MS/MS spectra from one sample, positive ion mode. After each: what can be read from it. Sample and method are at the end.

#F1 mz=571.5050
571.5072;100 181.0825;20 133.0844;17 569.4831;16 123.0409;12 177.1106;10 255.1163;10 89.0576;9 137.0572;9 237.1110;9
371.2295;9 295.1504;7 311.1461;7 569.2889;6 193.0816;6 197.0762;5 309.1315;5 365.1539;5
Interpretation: Not annotated. It comes off at 621 s.

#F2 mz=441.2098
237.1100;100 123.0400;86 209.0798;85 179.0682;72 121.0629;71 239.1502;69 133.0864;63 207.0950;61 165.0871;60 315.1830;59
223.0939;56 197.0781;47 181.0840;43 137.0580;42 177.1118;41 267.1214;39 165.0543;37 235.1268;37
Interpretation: Unassigned. It comes off at 648 s.

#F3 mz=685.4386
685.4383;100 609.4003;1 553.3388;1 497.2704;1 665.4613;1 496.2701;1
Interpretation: No annotation. It comes off at 655 s.

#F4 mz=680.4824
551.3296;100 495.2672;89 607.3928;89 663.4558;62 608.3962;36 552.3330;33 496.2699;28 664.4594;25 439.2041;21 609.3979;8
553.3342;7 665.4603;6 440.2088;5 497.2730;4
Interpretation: Formula C40H67NO6 ([M+Na]+), rings plus double bonds: 8. No structure assigned. It comes off at 655 s.
Assigned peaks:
- 439.2041 C24H32NaO6+
- 495.2672 C28H40NaO6+ loss of C12H27N
- 551.3296 C32H48NaO6+ loss of C8H19N
- 607.3928 C36H56NaO6+ loss of C4H11N
- 663.4558 C40H64NaO6+ loss of NH3

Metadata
Species: Homo sapiens
MS platform: maXis
Treatment: shipping simulation
Material: urine
Data set: Urine Storage Study 5.16.22
